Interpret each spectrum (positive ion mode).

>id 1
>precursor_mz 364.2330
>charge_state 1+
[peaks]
59.0117 <80>
69.0704 <74> C5H9+
72.0763 <76>
81.0706 <86> C6H9+
95.0861 <83> C7H11+
101.0602 <82> C5H9O2+
107.0860 <100> C8H11+
111.0809 <82> C7H11O+
123.0801 <79> C8H11O+
125.0963 <88> C8H13O+
Assignment: The ion is C17H34NO7+. Another ion of the same compound would help confirm this. Confidence 0.91. Elutes at 187 s.

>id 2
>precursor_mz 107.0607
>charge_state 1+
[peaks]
66.0345 <97> C4H4N+ loss of C2H3N
67.0424 <63>
68.0124 <20>
75.8884 <24>
80.0500 <40> C5H6N+ loss of HCN
93.0451 <31> C5H5N2+ loss of CH2
107.0607 <100> precursor
Assignment: The ion is C6H7N2+. Confidence 1.00. Elutes at 492 s.

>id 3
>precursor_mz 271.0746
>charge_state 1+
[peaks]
70.0658 <11> C4H8N+
97.0288 <5> C5H5O2+ loss of C6H10N2O2S
134.0602 <16> C8H8NO+ loss of C3H7NO3S
150.0550 <19> C8H8NO2+ loss of C3H7NO2S
152.0706 <100> C8H10NO2+ loss of C3H5NO2S
153.0739 <10>
157.9897 <5>
166.0737 <4>
175.0864 <7> C10H11N2O+ loss of CH4O3S
176.0945 <21> C10H12N2O+•
219.0763 <19> C11H11N2O3+ loss of H4OS
227.0847 <17> C10H15N2O2S+ loss of CO2
237.0869 <13> C11H13N2O4+ loss of H2S
271.0745 <50> precursor
Assignment: C11H15N2O4S+; most likely C11H14N2O4S as [M+H]+. No structure assigned. Confidence 0.77. Elutes at 27 s.
Ranked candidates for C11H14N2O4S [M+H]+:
Cc1ncc(CO)c(C2NC(C(=O)O)CS2)c1O 0.23
Cc1ncc(CO)c(C=NC(CS)C(=O)O)c1O (in silico) 0.04
not listed 0.73

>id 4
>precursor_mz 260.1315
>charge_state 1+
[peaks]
83.0497 <13> C5H7O+ loss of C7H15NO2S
93.0703 <10> C7H9+ loss of C5H13NO3S
98.9846 <6>
99.0444 <8> C5H7O2+ loss of C7H15NOS
109.0287 <6> C6H5O2+ loss of C6H17NOS
109.1015 <6> C8H13+ loss of C4H9NO3S
122.0272 <21> C3H8NO2S+ loss of C9H14O
127.0756 <18> C7H11O2+ loss of C5H11NOS
139.1117 <100> C9H15O+ loss of C3H7NO2S
140.1152 <10>
153.0909 <8> C9H13O2+ loss of C3H9NOS
167.1067 <7> C10H15O2+ loss of C2H7NOS
209.1537 <6>
242.1208 <8> C12H20NO2S+ loss of H2O
Assignment: C12H22NO3S+; most likely C12H21NO3S as [M+H]+. No structure assigned. Likely class: Carboxylic acids and derivatives. Confidence 0.80. Elutes at 152 s.

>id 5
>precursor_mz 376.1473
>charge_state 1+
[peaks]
123.0243 <22> C7H4FO+ from *C(=O)c1ccc(F)cc1
165.0710 <100>
166.0743 <10>
358.1365 <7>
360.1346 <2>
376.1474 <26> precursor
Assignment: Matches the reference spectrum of Haloperidol. Formula C21H23ClFNO2, ion [M+H]+, structure O=C(CCCN1CCC(O)(c2ccc(Cl)cc2)CC1)c1ccc(F)cc1. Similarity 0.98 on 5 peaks. Elutes at 215 s.

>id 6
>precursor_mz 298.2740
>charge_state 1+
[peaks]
57.0707 <18> C4H9+
62.0608 <100> C2H8NO+
69.0706 <25> C5H9+
81.0705 <23> C6H9+
83.0860 <27> C6H11+
91.8880 <13>
95.0860 <23> C7H11+
97.1016 <16> C7H13+
109.1015 <13> C8H13+ loss of C10H23NO2
111.1172 <13> C8H15+ loss of C10H21NO2
121.1014 <12> C9H13+ loss of C9H23NO2
133.1013 <11> C10H13+ loss of C8H23NO2
245.2264 <16> C18H29+ loss of 2 H2O + NH3
298.2740 <15> precursor
Assignment: Lipid: NAE 16:1 (C18H35NO2, [M+H]+). Elutes at 342 s.

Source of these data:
Organism or sample type: Homo sapiens
Mass spectrometer: Q Exactive
Study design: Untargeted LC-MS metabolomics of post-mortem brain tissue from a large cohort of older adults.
Sample metadata: material: brain tissue
Study: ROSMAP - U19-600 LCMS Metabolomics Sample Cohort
Keywords: brain
